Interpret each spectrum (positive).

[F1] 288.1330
50-100% at m/z 288.133 [C15H18N3O3+ precursor].
15-50% at m/z 110.072 [C5H8N3+]; 156.078.
0-15% at m/z 86.100; 95.063; 100.053; 189.122; 191.055; 213.086; 225.152; 238.263; 242.129 [C14H16N3O+ loss of CH2O2]; 253.145; 273.068.
Annotation?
The ion is C15H18N3O3+. Confidence 0.99. RT = 120 s

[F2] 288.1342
50-100% at m/z 288.133 [C15H18N3O3+ precursor].
15-50% at m/z 110.073; 156.075 [C6H10N3O2+].
0-15% at m/z 110.025 [C5H4NO2+]; 129.058; 156.029; 160.053; 164.140; 165.043; 171.066; 240.160; 242.128 [C14H16N3O+ loss of CH2O2]; 270.096; 270.123 [C15H16N3O2+ loss of H2O].
Annotation?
The ion is C15H18N3O3+. Confidence 0.96. RT = 122 s

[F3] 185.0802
50-100% at m/z 185.080 [C9H13O4+ precursor].
15-50% at m/z 153.056 [C8H9O3+ loss of CH4O].
0-15% at m/z 105.076; 123.081 [C8H11O+ loss of CH2O3]; 125.027; 125.061 [C7H9O2+ loss of C2H4O2]; 138.066; 154.060; 167.107; 169.056; 170.059.
What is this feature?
The ion is C9H13O4+. Class: Phenols. May be an in-source fragment. Confidence 1.00. RT = 135 s

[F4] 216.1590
50-100% at m/z 170.154 [C10H20NO+ loss of CH2O2]; 216.160 [C11H22NO3+ precursor].
0-15% at m/z 102.057 [C4H8NO2+]; 109.066 [C7H9O+]; 155.091; 171.077; 171.148; 173.178; 179.102; 183.095; 190.105; 197.087; 197.154; 198.074.
What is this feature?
The ion is C11H22NO3+. Confidence 0.95. RT = 141 s

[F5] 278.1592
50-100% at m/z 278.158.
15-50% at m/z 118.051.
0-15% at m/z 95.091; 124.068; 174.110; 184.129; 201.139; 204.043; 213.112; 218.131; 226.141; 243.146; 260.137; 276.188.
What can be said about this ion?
Unknown. RT = 143 s

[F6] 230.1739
50-100% at m/z 184.169 [C11H22NO+ loss of CH2O2]; 230.174 [C12H24NO3+ precursor].
0-15% at m/z 166.158 [C11H20N+ loss of CH2O2 + H2O]; 185.170.
Identity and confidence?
C12H24NO3+; most likely C12H23NO3 as [M+H]+. No structure assigned. Confidence 0.99. RT = 159 s

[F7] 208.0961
50-100% at m/z 105.070 [C8H9+]; 208.099 [C11H14NO3+ precursor].
15-50% at m/z 76.040 [C2H6NO2+]; 133.065 [C9H9O+ loss of C2H5NO2].
0-15% at m/z 76.007; 91.057; 106.077; 121.110; 123.046; 125.062; 149.062; 163.122; 190.086; 191.137.
What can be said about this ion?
Level 3: C11H13NO3 | [M+H]+ | Phenylpropionylglycine or isomer | O=C(O)CNC(=O)CCc1ccccc1. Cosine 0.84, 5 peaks. RT = 163 s

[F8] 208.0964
50-100% at m/z 105.070 [C8H9+]; 208.096 [C11H14NO3+ precursor].
15-50% at m/z 76.040 [C2H6NO2+]; 133.066 [C9H9O+ loss of C2H5NO2].
0-15% at m/z 75.916; 91.040; 91.056 [C7H7+]; 105.034; 106.074; 134.067; 162.091; 181.117; 189.070; 190.087 [C11H12NO2+ loss of H2O].
Identity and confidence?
Formula C11H13NO3, ion [M+H]+. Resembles Phenylpropionylglycine (O=C(O)CNC(=O)CCc1ccccc1) but not peak for peak; possibly an isomer. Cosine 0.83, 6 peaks. RT = 164 s

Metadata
Source given for the study: environmental samples
Acquired on: maXis
Sample metadata: treatment: cadaver decomposition; material: soil swab near human cadaver; setting: semi-arid steppe facility; method: reverse phase C18, positive ESI, maXis II
Data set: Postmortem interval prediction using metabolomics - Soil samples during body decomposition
